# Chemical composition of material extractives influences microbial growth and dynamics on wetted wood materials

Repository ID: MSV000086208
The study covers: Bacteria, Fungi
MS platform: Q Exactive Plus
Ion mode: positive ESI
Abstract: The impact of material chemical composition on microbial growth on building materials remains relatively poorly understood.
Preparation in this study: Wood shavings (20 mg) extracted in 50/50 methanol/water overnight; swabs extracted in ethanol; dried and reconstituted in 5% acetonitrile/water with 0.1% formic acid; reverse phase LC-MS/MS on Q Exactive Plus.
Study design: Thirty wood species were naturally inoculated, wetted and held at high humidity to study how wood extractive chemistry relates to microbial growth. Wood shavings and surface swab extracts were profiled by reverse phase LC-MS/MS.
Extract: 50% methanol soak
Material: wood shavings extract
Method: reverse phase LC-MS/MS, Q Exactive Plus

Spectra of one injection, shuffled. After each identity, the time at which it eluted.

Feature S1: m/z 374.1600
strong (>30%): 72.0808 [C4H10N+] 137.0595 [C8H9O2+] 151.0388 [C8H7O3+] 303.0865 [C16H15O6+]
medium (5-30%): 80.0004 123.0441 [C7H7O2+] 135.1017 [C6H15O3+] 178.1419 181.0497 [C9H9O4+] 182.8980 222.1136 246.9559
weak (<5%): 64.0494
-> Ion C20H24NO6+, likely [M+H]+ of C20H23NO6; structure open. Class: Flavonoids. Confidence 0.94. tR 6.4 min.

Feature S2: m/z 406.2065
strong (>30%): 131.0855 [C10H11+] 149.0964 [C10H13O+] 191.1065 [C12H15O2+] 209.1169 [C12H17O3+]
medium (5-30%): 121.0651 [C8H9O+] 137.0603 [C8H9O2+] 145.1015 [C11H13+] 167.0714 322.2344
weak (<5%): 105.0702 107.0616 167.1552
-> Ion C18H32NO9+, likely [M+NH4]+ of C18H28O9; structure open. Class: Fatty Acyls. Confidence 0.98. tR 5.7 min.
Chance of each structure for C18H28O9 [M+NH4]+: CC=CC(CC1C(=O)CCC1CC(=O)O)OC1OC(CO)C(O)C(O)C1O (14%); beta-Glucopyranosyl-11-hydroxyjasmonic acid, CC(C=CCC1C(=O)CCC1CC(=O)O)OC1OC(CO)C(O)C(O)C1O (14%); O=C(O)CC1CCC(=O)C1CCC=CCOC1OC(CO)C(O)C(O)C1O (9%); O=C(O)CC1CCC(=O)C1CC=CCCOC1C(CO)OC(O)C(O)C1O (5%); other (58%)

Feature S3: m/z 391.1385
strong (>30%): 149.0232 [C8H5O3+] 195.1015 [C11H15O3+]
medium (5-30%): 137.0597 [C8H9O2+] 149.0598 [C9H9O2+]
-> Ion C20H23O8+, likely [M+H]+ of C20H22O8; structure open. Confidence 0.73. tR 6.3 min.

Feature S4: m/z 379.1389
strong (>30%): 133.0281 [C8H5O2+] 165.0546 [C9H9O3+] 181.0858 [C10H13O3+]
medium (5-30%): 100.1116 110.0359 125.0598 [C7H9O2+] 137.0595 [C8H9O2+] 151.0387 [C8H7O3+] 183.0652 [C9H11O4+] 274.7571
weak (<5%): 63.9266 99.9508
-> Formula only (level 4): C19H22O8, [M+H]+. tR 7.2 min.

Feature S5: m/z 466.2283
strong (>30%): 163.0751 [C10H11O2+] 167.0701 [C9H11O3+] 195.1013 [C11H15O3+] 213.1117 [C11H17O4+]
medium (5-30%): 107.0490 [C7H7O+] 135.0802 [C9H11O+] 211.0962 [C11H15O4+] 287.1481 [C14H23O6+]
weak (<5%): 168.0736 193.0862 214.1152
-> Ion C20H36NO11+, likely [M+NH4]+ of C20H32O11; structure open. Confidence 1.00. tR 7.3 min.
Chance of each structure for C20H32O11 [M+NH4]+: COc1cc(CCCO)cc(OC)c1OC(CO)COC1OC(CO)C(O)C(O)C1O (in silico) (14%); COc1cc(OC(CO)COC2OC(CO)C(O)C(O)C2O)c(OC)cc1CCCO (6%); other (80%)

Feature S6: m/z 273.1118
strong (>30%): 137.0593 [C8H9O2+] 149.0597 [C9H9O2+] 181.0644 [C13H9O+] 209.0594 [C14H9O2+] 213.0910 [C14H13O2+] 241.0851 [C15H13O3+]
medium (5-30%): 90.9939 95.0490 [C6H7O+] 121.0645 [C8H9O+] 151.0751 [C9H11O2+] 195.0810 [C14H11O+]
-> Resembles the [M+H]+ spectrum of Rhapontigenin (COc1ccc(C=Cc2cc(O)cc(O)c2)cc1O, m/z 259.0965); the precursor differs by +CH2. Likely C16H16O4, observed as [M+H]+. The scaffold is a hypothesis. tR 6.0 min.

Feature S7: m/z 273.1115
strong (>30%): 107.0489 [C7H7O+] 137.0596 [C8H9O2+] 149.0600 [C9H9O2+] 209.9607 213.0911 [C14H13O2+] 232.9763 241.0853 [C15H13O3+]
medium (5-30%): 151.0757 [C9H11O2+] 153.0698 [C12H9+] 181.0652 [C13H9O+] 194.9396 209.0604 [C14H9O2+] 227.9716 255.1732 273.1097 [C16H17O4+ precursor]
weak (<5%): 214.0961
-> Ion formula C16H17O4+; adduct and structure open. Confidence 1.00. tR 5.7 min.

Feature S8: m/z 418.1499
strong (>30%): 303.0856 [C16H15O6+]
medium (5-30%): 75.0260 116.0708 [C5H10NO2+] 151.0391 [C8H7O3+]
weak (<5%): 76.9320 79.9854 123.0438 [C7H7O2+] 131.9452 137.0596 139.0388 [C7H7O3+] 149.0234 181.0491 [C9H9O4+] 249.7623 304.0867 334.2811
-> Ion formula C21H24NO8+; adduct and structure open. Class: Flavonoids. Confidence 0.99. tR 5.9 min.

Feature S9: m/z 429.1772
strong (>30%): 133.0646 [C9H9O+] 161.0596 [C10H9O2+] 178.0620 [C10H10O3+•] 193.0858 [C11H13O3+]
medium (5-30%): 59.0017 65.0589 85.0283 [C4H5O2+] 93.9110 98.9839 101.9585 105.0056 135.1019 [C6H15O3+] 139.0386 [C7H7O3+] 149.0228 [C8H5O3+] 191.0708 [C11H11O3+] 223.0601 [C11H11O5+]
-> Ion formula C20H29O10+; adduct and structure open. Confidence 1.00. tR 7.4 min.
Chance of each structure for C20H30O11 [M+H-H2O]+: COc1cc(C=CCO)cc(OC)c1OC(CO)COC1OC(CO)C(O)C(O)C1O (12%); other (88%)

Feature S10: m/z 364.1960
strong (>30%): 167.1064 [C10H15O2+]
medium (5-30%): 67.0542 [C5H7+] 81.0698 [C6H9+] 85.0282 [C4H5O2+] 111.0441 [C6H7O2+] 121.1010 [C9H13+] 125.0598 [C7H9O2+] 127.0392 [C6H7O3+] 149.0958 [C10H13O+] 168.1101
weak (<5%): 93.0698 [C7H9+] 97.0282 [C5H5O2+] 109.0284 145.0494 153.0547
-> Ion C16H30NO8+, likely [M+NH4]+ of C16H26O8; structure open. Confidence 0.99. tR 7.7 min.

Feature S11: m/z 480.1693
strong (>30%): 97.0283 [C5H5O2+] 137.0232 [C7H5O3+] 169.0492 [C8H9O4+]
medium (5-30%): 69.0335 [C4H5O+] 85.0282 [C4H5O2+] 87.0439 [C4H7O2+] 115.0387 [C5H7O3+] 177.0538 [C10H9O3+]
weak (<5%): 133.0497
-> Ion C19H30NO13+, likely [M+NH4]+ of C19H26O13; structure open. Class: Tannins. Confidence 0.95. tR 7.6 min.
Chance of each structure for C19H26O13 [M+NH4]+: COc1cc(C(=O)OC2OC(CO)C(O)C(O)C2OC2OCC(O)(CO)C2O)ccc1O (5%); COc1cc(C(=O)O)ccc1OC1OC(COC2OCC(O)(CO)C2O)C(O)C(O)C1O (in silico) (4%); COc1cc(C(=O)O)ccc1OC1OC(CO)C(O)C(O)C1OC1OCC(O)(CO)C1O (in silico) (3%); other (88%)

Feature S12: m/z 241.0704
strong (>30%): 153.0545 [C8H9O3+] 181.0492 [C9H9O4+] 195.0652 [C10H11O4+]
medium (5-30%): 59.0492 [C3H7O+] 111.0441 [C6H7O2+] 113.9638 125.0595 [C7H9O2+] 137.0590 [C8H9O2+] 139.0390 [C7H7O3+] 141.9587 149.0225 [C8H5O3+] 149.0594 [C9H9O2+] 151.0389 [C8H7O3+] 151.0750 [C9H11O2+] 163.0388 [C9H7O3+] 167.0705 [C9H11O3+] 197.0453 [C9H9O5+] 200.2010 209.0448 [C10H9O5+] 223.0612
weak (<5%): 107.0494 [C7H7O+] 182.0536
-> Ion C11H13O6+, likely [M+H]+ of C11H12O6; structure open. Confidence 0.96. tR 7.5 min.
Chance of each structure for C11H12O6 [M+H]+: 2-(4-hydroxy-3-methoxyphenyl)butanedioic acid, COc1cc(C(CC(=O)O)C(=O)O)ccc1O (10%); other (90%)

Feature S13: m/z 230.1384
strong (>30%): 151.0752 [C9H11O2+] 195.1015 [C11H15O3+]
medium (5-30%): 137.0231 169.0495 175.0390 196.1043
weak (<5%): 91.0543 95.0488 [C6H7O+] 121.0282 152.0782 153.0538 [C8H9O3+]
-> Ion C11H20NO4+, likely [M+NH4]+ of C11H16O4; structure open. Confidence 0.93. tR 7.2 min.

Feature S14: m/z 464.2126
strong (>30%): 161.0597 [C10H9O2+] 193.0860 [C11H13O3+] 196.0730 [C10H12O4+•] 211.0963 [C11H15O4+]
medium (5-30%): 133.0648 [C9H9O+] 149.0593 [C9H9O2+] 151.0754 [C9H11O2+] 168.0782 [C9H12O3+•] 178.0622 209.0813 [C11H13O4+] 212.0999
weak (<5%): 119.0491 [C8H7O+] 153.0544 167.0707 179.0701 [C10H11O3+] 181.0857 [C10H13O3+] 285.1334
-> Ion C20H34NO11+, likely [M+NH4]+ of C20H30O11; structure open. Confidence 0.97. tR 7.4 min.

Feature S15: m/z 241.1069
strong (>30%): 125.0596 [C7H9O2+] 151.0389 [C8H7O3+] 151.0752 [C9H11O2+] 195.0651 [C10H11O4+] 197.0442 [C9H9O5+] 223.0960 [C12H15O4+]
medium (5-30%): 73.0283 [C3H5O2+] 95.0489 [C6H7O+] 99.0439 [C5H7O2+] 110.0364 117.0546 [C5H9O3+] 121.0647 [C8H9O+] 123.0437 [C7H7O2+] 139.0389 [C7H7O3+] 141.9586 167.0704 [C9H11O3+] 171.0649 [C8H11O4+] 179.0700 [C10H11O3+] 181.0493 [C9H9O4+] 213.0758 [C10H13O5+] 223.0598 241.1069 [C12H17O5+ precursor]
-> Ion C12H17O5+, likely [M+H]+ of C12H16O5; structure open. Confidence 0.94. tR 7.3 min.

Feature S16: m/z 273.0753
strong (>30%): 123.0438 [C7H7O2+] 140.0464 [C7H8O3+•]
medium (5-30%): 95.0489 [C6H7O+] 149.0233 [C8H5O3+] 155.0700 163.0388 [C9H7O3+] 181.0486 [C9H9O4+] 184.0373 [C8H8O5+•] 199.0603 209.0121
weak (<5%): 82.0834 139.0391 [C7H7O3+] 151.0502 191.0015
-> Ion formula C15H13O5+; adduct and structure open. Confidence 0.95. tR 7.7 min.
Chance of each structure: epicatechin, Oc1cc(O)c2c(c1)OC(c1ccc(O)c(O)c1)C(O)C2 as [M+H-H2O]+ (11%); Oc1ccc2c(c1)OCC1c3c(O)cc(O)cc3OC21 as [M+H]+ (in silico) (5%); other (84%)

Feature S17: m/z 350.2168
strong (>30%): 109.1013 [C8H13+] 135.1167 [C10H15+]
medium (5-30%): 85.0283 [C4H5O2+] 93.0696 [C7H9+] 107.0852 [C8H11+] 110.1047 123.1167 [C9H15+] 141.1272 [C9H17O+] 153.1274 [C10H17O+] 171.1376 [C10H19O2+]
weak (<5%): 98.0575 199.2200
-> Ion C16H32NO7+, likely [M+NH4]+ of C16H28O7; structure open. Confidence 0.95. tR 7.0 min.

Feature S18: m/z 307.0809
strong (>30%): 139.0388 [C7H7O3+]
medium (5-30%): 123.0438 [C7H7O2+] 151.0387 [C8H7O3+] 163.0386 [C9H7O3+] 289.0707 [C15H13O6+]
weak (<5%): 137.0233 [C7H5O3+] 140.0422
-> Ion C15H15O7+, likely [M+H]+ of C15H14O7; structure open. Confidence 0.99. tR 7.7 min.
Chance of each structure for C15H14O7 [M+H]+: 2-(3,4-dihydroxyphenyl)-2,4-dihydrochromene-3,3,5,7-tetrol, Oc1cc(O)c2c(c1)OC(c1ccc(O)c(O)c1)C(O)(O)C2 (7%); Epigallocatechin, Oc1cc(O)c2c(c1)OC(c1cc(O)c(O)c(O)c1)C(O)C2 (6%); other (87%)

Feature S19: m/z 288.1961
strong (>30%): 69.0698 [C5H9+] 107.0490 [C7H7O+] 119.0855 [C9H11+] 135.0806 [C9H11O+]
medium (5-30%): 80.0611 95.0487 [C6H7O+] 103.8691 111.1167 [C8H15+] 177.0543
weak (<5%): 64.0972 72.9609 196.0397
-> Ion formula C18H26NO2+; adduct and structure open. Confidence 1.00. tR 5.6 min.

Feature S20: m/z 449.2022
strong (>30%): 163.0752 [C10H11O2+] 167.0700 [C9H11O3+] 195.1017 [C11H15O3+] 207.1009 [C12H15O3+] 213.1118 [C11H17O4+]
medium (5-30%): 107.0491 [C7H7O+] 135.0804 [C9H11O+] 151.0390 [C8H7O3+] 161.0598 [C10H9O2+] 189.0914 [C12H13O2+] 211.0956 [C11H15O4+] 303.0868
weak (<5%): 85.0283 90.9546 96.9479 147.0435 [C9H7O2+] 193.0861 [C11H13O3+] 243.1220 [C12H19O5+]
-> Ion C20H33O11+, likely [M+H]+ of C20H32O11; structure open. Confidence 0.96. tR 7.3 min.
Chance of each structure for C20H32O11 [M+H]+: COc1cc(CCCO)cc(OC)c1OC(CO)COC1OC(CO)C(O)C(O)C1O (in silico) (8%); COc1cc(OC(CO)COC2OC(CO)C(O)C(O)C2O)c(OC)cc1CCCO (4%); other (88%)

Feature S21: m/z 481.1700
strong (>30%): 151.0391 [C8H7O3+] 177.0546 [C10H9O3+]
medium (5-30%): 149.0600 [C9H9O2+] 273.1114 [C16H17O4+] 301.1077 [C17H17O5+]
weak (<5%): 178.0594
-> Ion C23H29O11+, likely [M+H]+ of C23H28O11; structure open. Confidence 0.99. tR 7.4 min.
